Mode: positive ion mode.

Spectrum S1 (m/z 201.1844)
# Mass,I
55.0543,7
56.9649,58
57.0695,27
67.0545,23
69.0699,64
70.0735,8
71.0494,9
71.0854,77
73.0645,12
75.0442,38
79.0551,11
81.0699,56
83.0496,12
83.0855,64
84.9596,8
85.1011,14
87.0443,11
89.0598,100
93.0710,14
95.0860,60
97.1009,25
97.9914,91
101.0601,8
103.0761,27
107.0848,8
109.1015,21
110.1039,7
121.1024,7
The ion is C12H25O2+. Likely class: Fatty Acyls. Confidence 1.00. Retention 1516 s.
Annotated peaks: 121.1024 C9H13+ | 109.1015 C8H13+ | 107.0848 C8H11+ | 103.0761 C5H11O2+ | 101.0601 C5H9O2+ | 97.1009 C7H13+ | 95.0860 C7H11+ | 93.0710 C7H9+ | 87.0443 C4H7O2+ | 85.1011 C6H13+ | 83.0855 C6H11+ | 83.0496 C5H7O+ | 81.0699 C6H9+ | 79.0551 C6H7+ | 75.0442 C3H7O2+ | 73.0645 C4H9O+ | 71.0854 C5H11+ | 71.0494 C4H7O+ | 69.0699 C5H9+ | 67.0545 C5H7+ | 57.0695 C4H9+ | 55.0543 C4H7+

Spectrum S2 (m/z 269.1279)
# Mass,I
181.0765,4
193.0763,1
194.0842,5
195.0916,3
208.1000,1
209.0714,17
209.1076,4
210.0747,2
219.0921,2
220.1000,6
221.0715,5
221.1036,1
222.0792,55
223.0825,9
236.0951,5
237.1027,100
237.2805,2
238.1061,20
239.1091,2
Likely formula C16H16N2O2 ([M+H]+, ion C16H17N2O2+). Confidence 0.90. Retention 1446 s.
Annotated peaks: 237.1027 C15H13N2O+ | 222.0792 C14H10N2O+• | 221.0715 C14H9N2O+ | 209.1076 C14H13N2+ | 209.0714 C13H9N2O+

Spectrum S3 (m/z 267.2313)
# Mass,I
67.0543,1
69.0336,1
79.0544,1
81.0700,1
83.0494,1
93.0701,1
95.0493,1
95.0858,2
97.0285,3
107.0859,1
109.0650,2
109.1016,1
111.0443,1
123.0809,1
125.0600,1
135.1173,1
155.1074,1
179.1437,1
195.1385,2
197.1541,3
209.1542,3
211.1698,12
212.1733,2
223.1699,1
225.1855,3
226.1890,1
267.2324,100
Likely formula C17H30O2 ([M+H]+, ion C17H31O2+). Confidence 0.99. Retention 1482 s.
Annotated peaks: 267.2324 C17H31O2+ precursor | 225.1855 C14H25O2+ | 223.1699 C14H23O2+ | 211.1698 C13H23O2+ | 209.1542 C13H21O2+ | 197.1541 C12H21O2+ | 195.1385 C12H19O2+ | 179.1437 C12H19O+ | 155.1074 C9H15O2+ | 135.1173 C10H15+ | 125.0600 C7H9O2+ | 123.0809 C8H11O+ | 111.0443 C6H7O2+ | 109.1016 C8H13+ | 109.0650 C7H9O+ | 107.0859 C8H11+ | 97.0285 C5H5O2+ | 95.0858 C7H11+ | 95.0493 C6H7O+ | 93.0701 C7H9+ | 83.0494 C5H7O+ | 81.0700 C6H9+ | 79.0544 C6H7+ | 69.0336 C4H5O+ | 67.0543 C5H7+

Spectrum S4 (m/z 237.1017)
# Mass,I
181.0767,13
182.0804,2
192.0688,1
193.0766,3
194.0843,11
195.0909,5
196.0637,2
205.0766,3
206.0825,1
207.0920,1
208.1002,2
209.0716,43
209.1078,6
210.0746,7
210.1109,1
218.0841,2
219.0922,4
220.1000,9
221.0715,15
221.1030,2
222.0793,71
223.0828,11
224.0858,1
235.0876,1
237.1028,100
The ion is C15H13N2O+. Confidence 1.00. May be an in-source fragment of S2. Retention 1446 s.
Annotated peaks: 237.1028 C15H13N2O+ precursor | 222.0793 C14H10N2O+• | 221.0715 C14H9N2O+ | 220.1000 C15H12N2+• | 219.0922 C15H11N2+ | 209.1078 C14H13N2+ | 209.0716 C13H9N2O+ | 205.0766 C14H9N2+ | 195.0909 C13H11N2+ | 194.0843 C13H10N2+• | 181.0767 C12H9N2+

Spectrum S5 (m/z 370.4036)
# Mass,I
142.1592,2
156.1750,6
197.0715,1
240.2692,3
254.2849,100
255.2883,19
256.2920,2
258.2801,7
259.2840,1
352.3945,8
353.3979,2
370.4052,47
Likely formula C24H51NO ([M+H]+, ion C24H52NO+). Likely class: Organonitrogen compounds. Confidence 0.89. Retention 1477 s.
Annotated peaks: 370.4052 C24H52NO+ precursor | 352.3945 C24H50N+ | 258.2801 C16H36NO+ | 254.2849 C17H36N+ | 156.1750 C10H22N+
Structure candidates for C24H51NO [M+H]+, most likely first: 16% N,N-dioctyloctan-1-amine oxide, CCCCCCCC[N+]([O-])(CCCCCCCC)CCCCCCCC (in silico) | 84% none of these

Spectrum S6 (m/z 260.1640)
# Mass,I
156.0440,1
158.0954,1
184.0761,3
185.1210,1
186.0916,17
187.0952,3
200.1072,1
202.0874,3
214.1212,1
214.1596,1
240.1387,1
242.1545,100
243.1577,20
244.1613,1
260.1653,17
Likely formula C16H21NO2 ([M+H]+, ion C16H22NO2+). Likely class: Quinolines and derivatives. Confidence 0.98. Retention 1476 s.
Annotated peaks: 260.1653 C16H22NO2+ precursor | 242.1545 C16H20NO+ | 186.0916 C12H12NO+

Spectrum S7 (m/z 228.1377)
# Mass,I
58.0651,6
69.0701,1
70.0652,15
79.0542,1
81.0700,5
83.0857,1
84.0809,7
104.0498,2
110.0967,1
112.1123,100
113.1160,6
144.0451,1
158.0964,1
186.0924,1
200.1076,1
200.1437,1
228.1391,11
Tentative composition C15H18NO+. Confidence 0.79. Retention 1425 s.
Annotated peaks: 228.1391 C15H18NO+ precursor | 112.1123 C7H14N+ | 84.0809 C5H10N+ | 81.0700 C6H9+ | 70.0652 C4H8N+ | 58.0651 C3H8N+

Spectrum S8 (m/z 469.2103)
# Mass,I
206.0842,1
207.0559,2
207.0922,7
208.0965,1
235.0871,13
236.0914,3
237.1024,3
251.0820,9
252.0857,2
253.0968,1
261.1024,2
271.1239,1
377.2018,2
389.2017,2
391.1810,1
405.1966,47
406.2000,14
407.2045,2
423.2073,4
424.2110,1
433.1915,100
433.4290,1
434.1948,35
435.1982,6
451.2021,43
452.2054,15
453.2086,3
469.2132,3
Likely formula C29H28N2O4 ([M+H]+, ion C29H29N2O4+). Confidence 0.95. Retention 1499 s.
Annotated peaks: 469.2132 C29H29N2O4+ precursor | 451.2021 C29H27N2O3+ | 433.1915 C29H25N2O2+ | 405.1966 C28H25N2O+ | 251.0820 C15H11N2O2+ | 235.0871 C15H11N2O+ | 207.0922 C14H11N2+

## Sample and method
Organism: Pseudomonas aurantiaca
Instrument: maXis
Preparation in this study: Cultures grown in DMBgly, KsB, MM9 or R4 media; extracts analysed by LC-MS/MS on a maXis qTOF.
This injection: strain: PB-St2
Title: Dataset Creation from GNPS Molcular Networking - Pseudomonas, streptomycetes, and Nocardia spp.
MassIVE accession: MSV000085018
